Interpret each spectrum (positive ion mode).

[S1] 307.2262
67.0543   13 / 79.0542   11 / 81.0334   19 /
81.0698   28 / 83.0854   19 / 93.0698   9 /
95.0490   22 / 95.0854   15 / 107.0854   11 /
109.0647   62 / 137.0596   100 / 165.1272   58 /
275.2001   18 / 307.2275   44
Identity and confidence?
Ion formula C19H31O3+; adduct and structure open. Eluted at 6.7 min.
Fragment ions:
  307.2275 = precursor
  275.2001 = C18H27O2+ (CH4O lost)
  165.1272 = C11H17O+
  137.0596 = C8H9O2+
  109.0647 = C7H9O+
  107.0854 = C8H11+
  95.0854 = C7H11+
  95.0490 = C6H7O+
  93.0698 = C7H9+
  83.0854 = C6H11+
  81.0698 = C6H9+
  81.0334 = C5H5O+
  79.0542 = C6H7+
  67.0543 = C5H7+

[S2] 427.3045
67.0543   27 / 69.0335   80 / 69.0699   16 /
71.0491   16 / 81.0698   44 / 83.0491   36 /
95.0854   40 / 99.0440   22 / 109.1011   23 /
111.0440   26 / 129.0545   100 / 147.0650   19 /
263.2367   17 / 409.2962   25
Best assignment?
Ion formula C24H43O6+; adduct and structure open. Class: Fatty Acyls. Eluted at 6.7 min.
Candidates, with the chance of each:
  CCCCCC=CCC=CCCCCCCCC(=O)OC(CO)C1OCC(O)C1O as [M+H]+ 0.09
  CCCCCCC(O)CC=CCCCCCCCC(=O)OC(CO)C1OCC(O)C1O as [M+H-H2O]+ 0.04
  none of these 0.87
Fragment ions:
  263.2367 = C18H31O+
  147.0650 = C6H11O4+
  129.0545 = C6H9O3+
  111.0440 = C6H7O2+
  109.1011 = C8H13+
  99.0440 = C5H7O2+
  95.0854 = C7H11+
  83.0491 = C5H7O+
  81.0698 = C6H9+
  71.0491 = C4H7O+
  69.0699 = C5H9+
  69.0335 = C4H5O+
  67.0543 = C5H7+

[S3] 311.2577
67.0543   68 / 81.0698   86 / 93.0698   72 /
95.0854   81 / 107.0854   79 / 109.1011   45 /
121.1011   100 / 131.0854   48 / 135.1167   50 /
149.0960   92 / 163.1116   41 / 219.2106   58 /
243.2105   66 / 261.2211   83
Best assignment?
Ion formula C19H35O3+; adduct and structure open. Eluted at 6.5 min.
Fragment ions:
  261.2211 = C18H29O+ (CH6O2 lost)
  243.2105 = C18H27+ (CH8O3 lost)
  219.2106 = C16H27+ (C3H8O3 lost)
  163.1116 = C11H15O+
  149.0960 = C10H13O+
  135.1167 = C10H15+
  131.0854 = C10H11+
  109.1011 = C8H13+
  107.0854 = C8H11+
  95.0854 = C7H11+
  93.0698 = C7H9+
  81.0698 = C6H9+
  67.0543 = C5H7+

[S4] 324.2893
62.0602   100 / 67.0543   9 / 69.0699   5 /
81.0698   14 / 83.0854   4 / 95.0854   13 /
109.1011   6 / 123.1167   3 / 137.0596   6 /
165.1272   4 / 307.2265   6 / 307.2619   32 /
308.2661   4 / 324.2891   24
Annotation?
Ion formula C20H38NO2+; adduct and structure open. Eluted at 6.6 min.
Fragment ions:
  324.2891 = precursor
  307.2619 = C20H35O2+ (NH3 lost)
  137.0596 = C8H9O2+
  109.1011 = C8H13+
  95.0854 = C7H11+
  83.0854 = C6H11+
  81.0698 = C6H9+
  69.0699 = C5H9+
  67.0543 = C5H7+
  62.0602 = C2H8NO+

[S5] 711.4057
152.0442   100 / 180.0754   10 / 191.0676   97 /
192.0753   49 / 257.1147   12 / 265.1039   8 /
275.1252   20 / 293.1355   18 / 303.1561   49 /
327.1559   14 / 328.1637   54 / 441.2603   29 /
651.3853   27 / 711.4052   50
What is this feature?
Unknown. Eluted at 6.4 min.

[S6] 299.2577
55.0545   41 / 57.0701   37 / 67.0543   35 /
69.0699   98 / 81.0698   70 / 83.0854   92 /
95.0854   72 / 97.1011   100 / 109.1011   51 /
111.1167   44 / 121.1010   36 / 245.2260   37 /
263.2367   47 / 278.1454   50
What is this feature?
Ion formula C18H35O3+; adduct and structure open. Eluted at 6.6 min.
Fragment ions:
  263.2367 = C18H31O+ (2 H2O lost)
  245.2260 = C18H29+ (3 H2O lost)
  111.1167 = C8H15+
  109.1011 = C8H13+
  97.1011 = C7H13+
  95.0854 = C7H11+
  83.0854 = C6H11+
  81.0698 = C6H9+
  69.0699 = C5H9+
  67.0543 = C5H7+
  57.0701 = C4H9+
  55.0545 = C4H7+

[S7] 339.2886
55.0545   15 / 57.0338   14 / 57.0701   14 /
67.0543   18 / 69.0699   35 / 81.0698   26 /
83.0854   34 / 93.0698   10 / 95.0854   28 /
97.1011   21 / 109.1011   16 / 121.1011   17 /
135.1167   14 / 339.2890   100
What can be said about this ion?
Ion formula C21H39O3+; adduct and structure open. Eluted at 6.6 min.
Fragment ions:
  339.2890 = precursor
  135.1167 = C10H15+
  109.1011 = C8H13+
  97.1011 = C7H13+
  95.0854 = C7H11+
  93.0698 = C7H9+
  83.0854 = C6H11+
  81.0698 = C6H9+
  69.0699 = C5H9+
  67.0543 = C5H7+
  57.0701 = C4H9+
  57.0338 = C3H5O+
  55.0545 = C4H7+

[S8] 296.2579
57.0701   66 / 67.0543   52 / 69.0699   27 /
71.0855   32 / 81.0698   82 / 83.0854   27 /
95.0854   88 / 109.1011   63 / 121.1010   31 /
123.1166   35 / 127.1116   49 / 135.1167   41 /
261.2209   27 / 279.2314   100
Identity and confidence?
Ion formula C18H34NO2+; adduct and structure open. Eluted at 6.4 min.
Fragment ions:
  279.2314 = C18H31O2+ (NH3 lost)
  261.2209 = C18H29O+ (H2O + NH3 lost)
  135.1167 = C10H15+
  127.1116 = C8H15O+
  123.1166 = C9H15+
  109.1011 = C8H13+
  95.0854 = C7H11+
  83.0854 = C6H11+
  81.0698 = C6H9+
  71.0855 = C5H11+
  69.0699 = C5H9+
  67.0543 = C5H7+
  57.0701 = C4H9+

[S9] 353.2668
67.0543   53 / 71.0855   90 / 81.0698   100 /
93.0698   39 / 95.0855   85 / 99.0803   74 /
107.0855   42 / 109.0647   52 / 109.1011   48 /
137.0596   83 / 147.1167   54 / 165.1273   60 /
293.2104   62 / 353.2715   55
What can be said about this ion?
Level 3: C21H36O4 | [M+H]+ | MG 18:3 or isomer. Double-bond position and branching are not determined. Eluted at 6.5 min.
Fragment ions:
  353.2715 = precursor
  147.1167 = C11H15+
  109.1011 = C8H13+
  107.0855 = C8H11+
  99.0803 = C6H11O+
  95.0855 = C7H11+
  93.0698 = C7H9+
  81.0698 = C6H9+
  67.0543 = C5H7+

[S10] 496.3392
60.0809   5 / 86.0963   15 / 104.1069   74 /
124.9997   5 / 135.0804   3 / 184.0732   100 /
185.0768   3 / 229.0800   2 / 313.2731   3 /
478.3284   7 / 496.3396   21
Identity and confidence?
[M+H]+ of LPC 16:0, C24H50NO7P (rule-based lipid annotation). Eluted at 6.6 min.
Fragment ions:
  496.3396 = precursor
  478.3284 = C24H49NO6P+ (H2O lost)
  184.0732 = C5H15NO4P+
  124.9997 = C2H6O4P+
  104.1069 = C5H14NO+
  86.0963 = C5H12N+
  60.0809 = C3H10N+

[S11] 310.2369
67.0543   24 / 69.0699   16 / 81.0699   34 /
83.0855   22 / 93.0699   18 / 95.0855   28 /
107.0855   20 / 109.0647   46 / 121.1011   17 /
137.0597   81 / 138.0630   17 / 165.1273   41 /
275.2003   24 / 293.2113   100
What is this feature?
Ion formula C18H32NO3+; adduct and structure open. Eluted at 6.6 min.
Fragment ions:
  293.2113 = C18H29O3+ (NH3 lost)
  275.2003 = C18H27O2+ (H2O + NH3 lost)
  165.1273 = C11H17O+
  137.0597 = C8H9O2+
  109.0647 = C7H9O+
  107.0855 = C8H11+
  95.0855 = C7H11+
  93.0699 = C7H9+
  83.0855 = C6H11+
  81.0699 = C6H9+
  69.0699 = C5H9+
  67.0543 = C5H7+

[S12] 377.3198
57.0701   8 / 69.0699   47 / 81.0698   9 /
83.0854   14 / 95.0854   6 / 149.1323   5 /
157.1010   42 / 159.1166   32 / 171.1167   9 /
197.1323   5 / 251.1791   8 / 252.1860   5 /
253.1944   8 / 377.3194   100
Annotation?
Ion formula C28H41+; adduct and structure open. Eluted at 6.7 min.
Candidates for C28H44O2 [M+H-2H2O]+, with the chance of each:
  CC1=C(C=CC2=CCCC3(C)C2CCC3C(C)C=CC(C)C(C)C)CC(O)CC1O 0.06
  CC(C)C(C)C=CC(C)C1CCC2C3=C(CCC21C)C1(C)CCC(O)CC1(O)C=C3 (in silico) 0.05
  none of these 0.89
Fragment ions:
  377.3194 = precursor
  253.1944 = C19H25+
  252.1860 = C19H24+•
  251.1791 = C19H23+
  197.1323 = C15H17+
  171.1167 = C13H15+
  159.1166 = C12H15+
  157.1010 = C12H13+
  149.1323 = C11H17+
  95.0854 = C7H11+
  83.0854 = C6H11+
  81.0698 = C6H9+
  69.0699 = C5H9+
  57.0701 = C4H9+

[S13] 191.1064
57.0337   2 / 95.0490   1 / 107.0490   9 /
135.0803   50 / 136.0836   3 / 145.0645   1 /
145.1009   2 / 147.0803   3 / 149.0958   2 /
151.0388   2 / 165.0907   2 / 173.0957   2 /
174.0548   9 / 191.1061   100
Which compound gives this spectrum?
Ion formula C12H15O2+; adduct and structure open. Eluted at 6.7 min.
Fragment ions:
  191.1061 = precursor
  147.0803 = C10H11O+ (C2H4O lost)
  135.0803 = C9H11O+ (C3H4O lost)
  107.0490 = C7H7O+ (C5H8O lost)
  57.0337 = C3H5O+

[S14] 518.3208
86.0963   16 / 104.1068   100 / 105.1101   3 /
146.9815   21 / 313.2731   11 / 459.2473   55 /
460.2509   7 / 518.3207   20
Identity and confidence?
[M+Na]+ of LPC 16:0, C24H50NO7P; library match, given at the level the spectrum supports. Eluted at 6.4 min.
Fragment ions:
  518.3207 = precursor
  459.2473 = C21H41NaO7P+ (C3H9N lost)
  313.2731 = C19H37O3+
  146.9815 = C2H5NaO4P+
  104.1068 = C5H14NO+
  86.0963 = C5H12N+

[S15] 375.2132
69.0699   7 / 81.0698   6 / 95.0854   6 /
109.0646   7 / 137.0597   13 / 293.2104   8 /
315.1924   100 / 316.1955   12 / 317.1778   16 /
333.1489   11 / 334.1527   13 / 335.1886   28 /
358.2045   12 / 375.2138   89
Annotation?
C20H32NaO5+; most likely C20H32O5 as [M+Na]+. No structure assigned. Eluted at 6.5 min.
Fragment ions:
  375.2138 = precursor
  315.1924 = C18H28NaO3+ (C2H4O2 lost)
  293.2104 = C18H29O3+ (C2H3NaO2 lost)
  137.0597 = C8H9O2+
  109.0646 = C7H9O+
  95.0854 = C7H11+
  81.0698 = C6H9+
  69.0699 = C5H9+

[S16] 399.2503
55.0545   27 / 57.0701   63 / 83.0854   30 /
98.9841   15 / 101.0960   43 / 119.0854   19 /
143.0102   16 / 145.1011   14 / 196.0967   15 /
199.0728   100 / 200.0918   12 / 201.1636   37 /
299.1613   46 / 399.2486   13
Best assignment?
Best structure, with high confidence: Tri(butoxyethyl)phosphate, CCCCOCCOP(=O)(OCCOCCCC)OCCOCCCC (C18H39O7P, [M+H]+). Eluted at 6.7 min.
Candidates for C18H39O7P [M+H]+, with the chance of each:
  Tri(butoxyethyl)phosphate, CCCCOCCOP(=O)(OCCOCCCC)OCCOCCCC 0.91
  none of these 0.09
Fragment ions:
  399.2486 = precursor
  299.1613 = C12H28O6P+ (piece *OP(=O)(OCCOCCCC)OCCOCCCC)
  201.1636 = C15H21+
  199.0728 = C6H16O5P+
  145.1011 = C11H13+
  143.0102 = C2H8O5P+
  119.0854 = C9H11+
  101.0960 = C6H13O+ (piece *CCOCCCC)
  98.9841 = H4O4P+
  83.0854 = C6H11+
  57.0701 = C4H9+ (piece *CCCC)
  55.0545 = C4H7+

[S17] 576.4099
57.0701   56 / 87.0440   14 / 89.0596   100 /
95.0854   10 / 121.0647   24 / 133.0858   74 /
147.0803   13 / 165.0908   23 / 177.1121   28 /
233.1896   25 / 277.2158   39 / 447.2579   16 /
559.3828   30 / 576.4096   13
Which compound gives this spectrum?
Ion formula C30H58NO9+; adduct and structure open. Eluted at 6.7 min.
Fragment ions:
  576.4096 = precursor
  559.3828 = C30H55O9+ (NH3 lost)
  447.2579 = C22H39O9+
  277.2158 = C18H29O2+
  233.1896 = C16H25O+
  177.1121 = C8H17O4+
  165.0908 = C10H13O2+
  147.0803 = C10H11O+
  133.0858 = C6H13O3+
  121.0647 = C8H9O+
  95.0854 = C7H11+
  89.0596 = C4H9O2+
  87.0440 = C4H7O2+
  57.0701 = C4H9+

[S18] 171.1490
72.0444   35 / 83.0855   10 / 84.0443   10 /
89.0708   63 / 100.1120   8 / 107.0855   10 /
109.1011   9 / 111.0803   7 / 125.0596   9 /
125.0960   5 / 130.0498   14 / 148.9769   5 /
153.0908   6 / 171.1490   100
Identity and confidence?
C9H19N2O+; most likely C9H18N2O as [M+H]+. No structure assigned. Eluted at 6.5 min.
Candidates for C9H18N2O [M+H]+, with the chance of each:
  3-Cyclohexyl-1,1-dimethylurea, CN(C)C(=O)NC1CCCCC1 0.14
  none of these 0.86
Fragment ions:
  171.1490 = precursor
  125.0960 = C8H13O+ (CH6N2 lost)
  111.0803 = C7H11O+ (C2H8N2 lost)
  109.1011 = C8H13+ (CH6N2O lost)
  107.0855 = C8H11+ (CH8N2O lost)
  100.1120 = C6H14N+ (C3H5NO lost)
  89.0708 = C3H9N2O+ (C6H10 lost)
  84.0443 = C4H6NO+ (C5H13N lost)
  83.0855 = C6H11+ (C3H8N2O lost)
  72.0444 = C3H6NO+ (C6H13N lost)

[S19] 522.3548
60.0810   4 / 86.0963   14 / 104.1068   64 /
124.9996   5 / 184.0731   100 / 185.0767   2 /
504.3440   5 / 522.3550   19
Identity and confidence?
Fragments are those of a lysophosphatidylcholine. Mass fits LPC 18:1, C26H52NO7P, as [M+H]+. Eluted at 6.7 min.
Fragment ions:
  522.3550 = precursor
  504.3440 = C26H51NO6P+ (H2O lost)
  184.0731 = C5H15NO4P+
  124.9996 = C2H6O4P+
  104.1068 = C5H14NO+
  86.0963 = C5H12N+
  60.0810 = C3H10N+

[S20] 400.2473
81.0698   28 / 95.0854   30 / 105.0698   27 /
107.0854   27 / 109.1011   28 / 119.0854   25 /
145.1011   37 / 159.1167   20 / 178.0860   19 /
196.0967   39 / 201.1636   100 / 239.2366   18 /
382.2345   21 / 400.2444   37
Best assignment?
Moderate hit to Altersetin, CC=CC=CC1C=CC2CC(C)CCC2C1(C)C(O)=C1C(=O)C(C(C)O)N=C1O; C24H33NO4 as [M+H]+. The formula is firmer than the structure. Ambiguous: CC=CC=CC1C=CC2CC(C)CCC2C1(C)C(=O)c1c(O)[nH]c(C(C)O)c1O fits too. Eluted at 6.6 min.
Fragment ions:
  400.2444 = precursor
  201.1636 = C15H21+
  196.0967 = C10H14NO3+
  178.0860 = C10H12NO2+
  159.1167 = C12H15+
  145.1011 = C11H13+
  119.0854 = C9H11+
  109.1011 = C8H13+
  107.0854 = C8H11+
  105.0698 = C8H9+
  95.0854 = C7H11+
  81.0698 = C6H9+

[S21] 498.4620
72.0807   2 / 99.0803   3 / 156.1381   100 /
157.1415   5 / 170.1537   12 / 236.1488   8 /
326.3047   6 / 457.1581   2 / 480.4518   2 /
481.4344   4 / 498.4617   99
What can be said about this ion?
C29H60N3O3+; most likely C29H59N3O3 as [M+H]+. No structure assigned. Eluted at 6.8 min.
Fragment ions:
  498.4617 = precursor
  326.3047 = C20H40NO2+
  170.1537 = C10H20NO+
  156.1381 = C9H18NO+

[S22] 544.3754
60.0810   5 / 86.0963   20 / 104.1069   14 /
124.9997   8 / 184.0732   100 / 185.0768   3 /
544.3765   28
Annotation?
Ion formula C29H55NO6P+; adduct and structure open. Eluted at 6.7 min.
Candidates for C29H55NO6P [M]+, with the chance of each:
  CC1CC=CCCC=CCCCCCCCCCCCCC(OP(=O)(O)OCC[N+](C)(C)C)CC(=O)O1 0.11
  none of these 0.89
Fragment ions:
  544.3765 = precursor
  184.0732 = C5H15NO4P+
  124.9997 = C2H6O4P+
  104.1069 = C5H14NO+
  86.0963 = C5H12N+
  60.0810 = C3H10N+

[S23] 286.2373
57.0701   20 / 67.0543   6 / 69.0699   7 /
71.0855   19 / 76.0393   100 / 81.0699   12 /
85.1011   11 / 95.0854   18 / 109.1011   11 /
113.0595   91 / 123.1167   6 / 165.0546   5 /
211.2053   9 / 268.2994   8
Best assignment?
[M+H]+ of C16H31NO3. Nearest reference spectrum Gly-C14:0, CCCCCCCCCCCCCC(=O)NCC(=O)O; the fit is partial, so an isomer is as likely. Branching and double-bond position are not determined by this spectrum. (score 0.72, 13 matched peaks). Eluted at 6.7 min.
Fragment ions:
  123.1167 = C9H15+
  109.1011 = C8H13+
  95.0854 = C7H11+
  85.1011 = C6H13+
  81.0699 = C6H9+
  76.0393 = C2H6NO2+
  71.0855 = C5H11+
  69.0699 = C5H9+
  67.0543 = C5H7+
  57.0701 = C4H9+

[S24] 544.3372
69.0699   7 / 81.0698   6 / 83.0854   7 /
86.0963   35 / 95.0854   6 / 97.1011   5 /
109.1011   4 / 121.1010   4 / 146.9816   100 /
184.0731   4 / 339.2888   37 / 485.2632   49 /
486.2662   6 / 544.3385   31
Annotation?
Lipid LPC 18:1 (C26H52NO7P, [M+Na]+); chains and positions are not fixed. Eluted at 6.5 min.
Fragment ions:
  544.3385 = precursor
  485.2632 = C23H43NaO7P+ (C3H9N lost)
  339.2888 = C21H39O3+
  146.9816 = C2H5NaO4P+
  109.1011 = C8H13+
  97.1011 = C7H13+
  95.0854 = C7H11+
  86.0963 = C5H12N+
  83.0854 = C6H11+
  81.0698 = C6H9+
  69.0699 = C5H9+

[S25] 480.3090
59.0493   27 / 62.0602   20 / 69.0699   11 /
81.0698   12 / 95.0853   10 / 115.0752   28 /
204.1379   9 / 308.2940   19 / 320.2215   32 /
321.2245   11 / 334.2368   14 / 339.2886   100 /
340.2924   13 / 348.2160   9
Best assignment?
Level 3: LPE 18:1 | C23H46NO7P | [M+H]+. The chain is known only by its carbons and double bonds. Eluted at 6.6 min.
Fragment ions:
  348.2160 = C20H30NO4+
  339.2886 = C21H39O3+
  334.2368 = C20H32NO3+
  308.2940 = C20H38NO+
  204.1379 = C13H18NO+
  115.0752 = C6H11O2+
  95.0853 = C7H11+
  81.0698 = C6H9+
  69.0699 = C5H9+
  62.0602 = C2H8NO+
  59.0493 = C3H7O+

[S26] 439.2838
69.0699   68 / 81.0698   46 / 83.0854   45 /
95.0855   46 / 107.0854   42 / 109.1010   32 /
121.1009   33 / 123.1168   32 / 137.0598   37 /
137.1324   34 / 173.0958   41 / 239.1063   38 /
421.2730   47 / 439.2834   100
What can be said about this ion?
Ion formula C28H39O4+; adduct and structure open. Eluted at 6.4 min.
Fragment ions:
  439.2834 = precursor
  421.2730 = C28H37O3+ (H2O lost)
  239.1063 = C16H15O2+
  173.0958 = C12H13O+
  137.1324 = C10H17+
  137.0598 = C8H9O2+
  123.1168 = C9H15+
  109.1010 = C8H13+
  107.0854 = C8H11+
  95.0855 = C7H11+
  83.0854 = C6H11+
  81.0698 = C6H9+
  69.0699 = C5H9+

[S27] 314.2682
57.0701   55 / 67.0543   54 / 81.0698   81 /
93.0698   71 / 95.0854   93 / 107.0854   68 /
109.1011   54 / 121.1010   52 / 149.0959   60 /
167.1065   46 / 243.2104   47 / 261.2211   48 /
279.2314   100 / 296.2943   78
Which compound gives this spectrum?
Ion formula C18H36NO3+; adduct and structure open. Eluted at 6.5 min.
Fragment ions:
  279.2314 = C18H31O2+ (H2O + NH3 lost)
  261.2211 = C18H29O+ (2 H2O + NH3 lost)
  243.2104 = C18H27+ (H9NO3 lost)
  167.1065 = C10H15O2+
  149.0959 = C10H13O+
  109.1011 = C8H13+
  107.0854 = C8H11+
  95.0854 = C7H11+
  93.0698 = C7H9+
  81.0698 = C6H9+
  67.0543 = C5H7+
  57.0701 = C4H9+

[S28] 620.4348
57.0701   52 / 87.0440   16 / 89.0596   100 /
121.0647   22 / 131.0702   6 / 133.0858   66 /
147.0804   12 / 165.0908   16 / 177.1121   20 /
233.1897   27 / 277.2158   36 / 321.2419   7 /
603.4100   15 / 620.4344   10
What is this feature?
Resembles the [M+NH4]+ spectrum of Nonoxynol-9 (CCCCCCCCCc1ccc(OCCOCCOCCOCCOCCOCCOCCOCCOCCO)cc1, m/z 634.4525); the precursor differs by -CH2. (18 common, 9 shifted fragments) That gives C32H58O10 ([M+NH4]+). Likely change: one CH2 fewer (demethylated form or lower homolog). The formula is firmer than the structure. Eluted at 6.6 min.
Fragment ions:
  620.4344 = precursor
  603.4100 = C32H59O10+ (NH3 lost)
  321.2419 = C20H33O3+
  277.2158 = C18H29O2+
  233.1897 = C16H25O+
  177.1121 = C8H17O4+
  165.0908 = C10H13O2+
  147.0804 = C10H11O+
  133.0858 = C6H13O3+
  131.0702 = C6H11O3+
  121.0647 = C8H9O+
  89.0596 = C4H9O2+
  87.0440 = C4H7O2+
  57.0701 = C4H9+

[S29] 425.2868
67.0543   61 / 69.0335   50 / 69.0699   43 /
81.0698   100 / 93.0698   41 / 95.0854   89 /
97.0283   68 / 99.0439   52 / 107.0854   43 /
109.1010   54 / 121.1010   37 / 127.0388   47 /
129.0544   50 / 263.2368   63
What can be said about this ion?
Ion formula C24H41O6+; adduct and structure open. Eluted at 6.4 min.
Fragment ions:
  263.2368 = C18H31O+
  129.0544 = C6H9O3+
  127.0388 = C6H7O3+
  109.1010 = C8H13+
  107.0854 = C8H11+
  99.0439 = C5H7O2+
  97.0283 = C5H5O2+
  95.0854 = C7H11+
  93.0698 = C7H9+
  81.0698 = C6H9+
  69.0699 = C5H9+
  69.0335 = C4H5O+
  67.0543 = C5H7+

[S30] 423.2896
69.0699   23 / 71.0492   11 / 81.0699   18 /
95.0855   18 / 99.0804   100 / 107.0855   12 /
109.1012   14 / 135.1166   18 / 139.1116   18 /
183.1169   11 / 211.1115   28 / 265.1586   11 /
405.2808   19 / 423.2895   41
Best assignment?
Ion formula C28H39O3+; adduct and structure open. Eluted at 6.6 min.
Fragment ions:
  423.2895 = precursor
  265.1586 = C19H21O+
  211.1115 = C15H15O+
  183.1169 = C14H15+
  139.1116 = C9H15O+
  135.1166 = C10H15+
  109.1012 = C8H13+
  107.0855 = C8H11+
  99.0804 = C6H11O+
  95.0855 = C7H11+
  81.0699 = C6H9+
  71.0492 = C4H7O+
  69.0699 = C5H9+

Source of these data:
Species: Alternaria
Mass spectrometer: Q Exactive
Study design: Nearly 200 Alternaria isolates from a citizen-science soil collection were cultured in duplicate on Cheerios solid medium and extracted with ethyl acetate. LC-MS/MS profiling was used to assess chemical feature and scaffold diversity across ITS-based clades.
Extract: ethyl acetate
Method: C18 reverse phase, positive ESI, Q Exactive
Material: fungal culture extract
Time: 3 weeks
Dataset: Chemical and Genetic Fungal Diversity
Repository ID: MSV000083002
